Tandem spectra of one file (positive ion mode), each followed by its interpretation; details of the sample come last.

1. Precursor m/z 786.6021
86.0977  2
125.0003  4 "C2H6O4P+"
184.0732  40 "C5H15NO4P+"
184.8539  4
184.9626  3
185.0681  3
185.1689  2
502.3286  2
506.3589  1
524.3707  4 "C26H55NO7P+"
603.5319  1
784.0787  12
786.5959  100 "C44H85NO8P+ precursor"
Level 3: PC 36:2 | C44H84NO8P | [M+H]+. Retention time: 7.0 min.

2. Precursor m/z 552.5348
252.2691  12 "C17H34N+"
264.2690  100 "C18H34N+"
270.2806  2
282.2796  19 "C18H36NO+"
504.5146  6 "C34H66NO+"
516.5146  17 "C35H66NO+"
534.5249  91 "C35H68NO2+"
552.5385  18 "C35H70NO3+ precursor"
ceramide; Cer 18:1;O2/17:0; C35H69NO3; [M+H]+. Double-bond positions are not determined. Retention time: 7.2 min.

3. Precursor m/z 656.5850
281.2482  3
341.3059  23 "C21H41O3+"
355.2846  14 "C21H39O4+"
621.5450  100 "C39H73O5+"
639.5554  9 "C39H75O6+"
656.5818  24 "C39H78NO6+ precursor"
Ion formula probably C39H78NO6+. Retention time: 7.2 min.

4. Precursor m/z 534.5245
252.2679  11 "C17H34N+"
264.2685  100 "C18H34N+"
270.2786  2
282.2788  17 "C18H36NO+"
504.5119  5 "C34H66NO+"
516.5114  14
534.5227  85 "C35H68NO2+ precursor"
Ion formula C35H68NO2+; adduct and structure open. Estimated probability 1.00. Retention time: 7.2 min.

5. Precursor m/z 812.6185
86.0979  1
125.0006  2 "C2H6O4P+"
184.0734  28 "C5H15NO4P+"
184.8501  1
184.9633  2
185.0717  1
185.1685  1
506.3596  1
524.3705  2 "C26H55NO7P+"
528.3448  1
629.5477  1
810.0120  8
812.6135  100 "C46H87NO8P+ precursor"
Fragments are those of a phosphatidylcholine. Mass fits PC 38:3, C46H86NO8P, as [M+H]+. Retention time: 7.3 min.

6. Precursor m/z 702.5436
265.2517  1
266.2834  1
279.2686  2 "C19H35O+"
311.2589  6 "C19H35O3+"
313.2745  6 "C19H37O3+"
339.2899  46 "C21H39O3+"
364.2613  17 "C18H39NO4P+"
390.2755  3 "C20H41NO4P+"
392.2934  3 "C20H43NO4P+"
436.2827  1
462.2960  2
561.5241  16 "C37H69O3+"
684.5403  2
702.5436  100 "C39H77NO7P+ precursor"
Ion C39H77NO7P+, likely [M+H]+ of C39H76NO7P; structure open. Estimated probability 1.00. Retention time: 7.3 min.

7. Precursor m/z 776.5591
184.0732  6 "C5H15NO4P+"
185.0764  1
294.3165  1
307.3012  1 "C21H39O+"
385.2745  31
392.2930  14 "C20H43NO4P+"
508.2843  2 "C27H43NO6P+"
635.5391  9
718.5714  2
758.5471  1 "C45H77NO6P+"
776.5685  100 "C45H79NO7P+ precursor"
The ion is best explained as C45H79NO7P+. Retention time: 7.3 min.

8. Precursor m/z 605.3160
159.0809  3 "C11H11O+"
193.0414  3
213.1643  4 "C16H21+"
215.1437  10 "C15H19O+"
223.0526  17 "C11H12O3P+"
241.0632  6
243.1749  5 "C17H23O+"
271.2065  23 "C19H27O+"
279.1149  44 "C15H20O3P+"
297.1257  10
305.0347  3
335.1777  39 "C19H28O3P+"
343.0865  8
353.1875  3
361.0969  5
399.1485  3
417.1580  3
437.1275  4
493.1905  9
549.2527  12
603.3751  3
605.3129  100 "C33H51O6P2+ precursor"
Tentative: Bis (2,4-di-tert-butylphenyl) pentaerythritol diphosphite (C33H50O6P2, [M+H]+), CC(C)(C)c1ccc(OP2OCC3(CO2)COP(Oc2ccc(C(C)(C)C)cc2C(C)(C)C)OC3)c(C(C)(C)C)c1, or a close isomer. Retention time: 7.4 min.

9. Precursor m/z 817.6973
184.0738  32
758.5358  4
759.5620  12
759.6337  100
Not annotated. Retention time: 7.4 min.

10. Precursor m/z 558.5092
285.2415  29 "C17H33O3+"
313.2740  27 "C19H37O3+"
523.4715  100 "C33H63O4+"
541.4831  4 "C33H65O5+"
558.5059  10 "C33H68NO5+ precursor"
Lipid: DG 14:0_16:0 (C33H64O5, [M+NH4]+). Retention time: 7.5 min.

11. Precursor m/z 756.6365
184.0730  18 "C9H12O4+•"
236.2366  16 "C16H30N+"
254.2445  3
264.2683  9 "C18H34N+"
337.2802  2
546.5555  3
558.5541  10
576.5674  49 "C42H72+•"
594.5809  6 "C38H76NO3+"
594.6017  2
613.5461  4
614.5532  6
615.5617  56
738.6230  100 "C44H84NO7+"
Ion C44H86NO8+, likely [M+H]+ of C44H85NO8; structure open. Class: Sphingolipids. Estimated probability 0.99. Retention time: 7.5 min.

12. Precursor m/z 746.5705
184.0735  14 "C5H15NO4P+"
605.5498  100 "C39H73O4+"
Ion formula C41H81NO8P+; adduct and structure open. Class: Glycerophospholipids. Estimated probability 0.94. Retention time: 7.5 min.

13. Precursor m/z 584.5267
285.2432  23 "C17H33O3+"
311.2585  23 "C19H35O3+"
313.2742  26 "C19H37O3+"
339.2902  24 "C21H39O3+"
549.4882  100 "C35H65O4+"
567.5002  6 "C35H67O5+"
584.5258  25 "C35H70NO5+ precursor"
Lipid: DG 32:1 (C35H66O5, [M+NH4]+). Retention time: 7.5 min.

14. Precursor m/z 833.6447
184.0734  3
185.0771  1
650.5125  1
650.5839  9
774.5764  21 "C44H82NNaO6P+"
775.6553  10
833.6513  100 "C47H91N2NaO6P+ precursor"
Lipid SM 42:3;O2 (C47H91N2O6P, [M+Na]+); chains and positions are not fixed. Estimated probability 0.94. Retention time: 7.7 min.

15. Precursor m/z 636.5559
245.2278  2
263.2379  5 "C18H31O+"
265.2532  2
337.2747  76 "C21H37O3+"
339.2900  83 "C21H39O3+"
601.5191  100 "C39H69O4+"
619.5303  30 "C39H71O5+"
636.5554  28 "C39H74NO5+ precursor"
Head-group and chain ions give diacylglycerol: DG 18:1_18:2, C39H70O5, [M+NH4]+. Chain lengths come from the fragments; sn-positions and double-bond positions are open. Retention time: 7.7 min.

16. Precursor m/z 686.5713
135.1197  1
173.1351  1
175.1485  1
201.1655  2
215.1799  2
295.2393  4
297.2668  1
313.2510  8
315.2725  2
337.2778  7 "C24H35N+•"
339.2885  30 "C21H39O3+"
361.2792  1
365.3073  5 "C23H41O3+"
387.2907  23 "C25H39O3+"
389.3063  5 "C25H41O3+"
426.3216  1
651.5333  32 "C43H71O4+"
669.5415  56
686.5710  100 "C43H76NO5+ precursor"
[M+NH4]+ of DG 18:1_22:5, C43H72O5 (rule-based lipid annotation). Chain lengths come from the fragments; sn-positions and double-bond positions are open. Retention time: 7.8 min.

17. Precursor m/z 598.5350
299.2571  17 "C18H35O3+"
311.2570  2
313.2731  13 "C19H37O3+"
325.2756  11 "C20H37O3+"
327.2924  4
339.2893  17 "C21H39O3+"
563.5035  100 "C36H67O4+"
581.5154  6 "C36H69O5+"
598.5421  23 "C36H72NO5+ precursor"
Ion C36H72NO5+, likely [M+NH4]+ of C36H68O5; structure open. Class: Glycerolipids. Estimated probability 1.00. Retention time: 7.8 min.

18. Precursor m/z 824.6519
184.0733  18 "C5H15NO4P+"
652.6038  2 "C44H78NO2+"
683.6030  1
766.5754  1 "C44H81NO7P+"
776.5921  3
813.6841  12
814.6774  1
822.0129  1
824.6525  100 "C48H91NO7P+ precursor"
Lipid: PC O-40:4 (C48H90NO7P, [M+H]+). Only the total of carbons and double bonds is known. Retention time: 7.9 min.

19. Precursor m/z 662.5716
95.0873  1
149.1336  2
189.1642  2
262.2549  2
265.2523  2
271.2433  5 "C20H31+"
289.2538  9 "C20H33O+"
335.2512  2
337.2740  19 "C21H37O3+"
339.2886  50 "C21H39O3+"
345.2896  2
363.2890  37 "C23H39O3+"
365.3055  18 "C23H41O3+"
367.3117  2
553.4987  2
626.5771  2
627.5353  56 "C41H71O4+"
644.5948  3
645.5461  60 "C41H73O5+"
662.5674  100 "C41H76NO5+ precursor"
Lipid: DG 38:4 (C41H72O5, [M+NH4]+). Retention time: 7.9 min.

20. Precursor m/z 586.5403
239.2368  2
313.2749  57 "C19H37O3+"
551.5038  100 "C35H67O4+"
569.5165  4
586.5421  12 "C35H72NO5+ precursor"
Head-group and chain ions give diacylglycerol: DG 16:0_16:0, C35H68O5, [M+NH4]+. Retention time: 8.0 min.

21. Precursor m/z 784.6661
184.0737  27 "C9H12O4+•"
236.2381  3
252.2676  2
264.2696  24 "C18H34N+"
282.2802  2
586.5907  12 "C40H76NO+"
588.6068  3
604.6027  49 "C40H78NO2+"
622.6140  6 "C40H80NO3+"
766.6563  100 "C46H88NO7+"
784.6635  38 "C46H90NO8+ precursor"
Ion C46H90NO8+, likely [M+H]+ of C46H89NO8; structure open. Class: Sphingolipids. Estimated probability 1.00. Retention time: 8.0 min.

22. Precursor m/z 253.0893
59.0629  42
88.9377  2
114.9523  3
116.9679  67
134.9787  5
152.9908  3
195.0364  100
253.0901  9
Not annotated. Retention time: 8.0 min.

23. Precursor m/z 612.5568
239.2371  3
257.2474  2
265.2526  4 "C18H33O+"
313.2729  94 "C19H37O3+"
339.2885  95 "C21H39O3+"
577.5161  100
595.5280  13 "C37H71O5+"
612.5530  15 "C37H74NO5+ precursor"
[M+NH4]+ of DG 16:0_18:1, C37H70O5 (rule-based lipid annotation). Double-bond positions are not determined. Retention time: 8.0 min.

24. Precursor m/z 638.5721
265.2531  4
339.2895  100 "C21H39O3+"
603.5327  85 "C39H71O4+"
621.5459  12 "C39H73O5+"
638.5699  19 "C39H76NO5+ precursor"
[M+NH4]+ of DG 18:1_18:1, C39H72O5 (rule-based lipid annotation). Chain lengths come from the fragments; sn-positions and double-bond positions are open. Retention time: 8.1 min.

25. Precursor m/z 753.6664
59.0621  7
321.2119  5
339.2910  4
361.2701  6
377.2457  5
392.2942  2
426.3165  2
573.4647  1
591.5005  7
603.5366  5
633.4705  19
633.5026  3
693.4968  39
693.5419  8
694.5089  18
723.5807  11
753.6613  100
Unassigned. Retention time: 8.1 min.

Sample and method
Sample origin: Homo sapiens
Study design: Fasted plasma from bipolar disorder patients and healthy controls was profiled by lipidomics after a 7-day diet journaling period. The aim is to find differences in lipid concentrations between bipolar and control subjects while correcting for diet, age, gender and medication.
Sample: material: fasted plasma; method: positive mode QTOF; clinical group: bipolar disorder (type I)
Dataset: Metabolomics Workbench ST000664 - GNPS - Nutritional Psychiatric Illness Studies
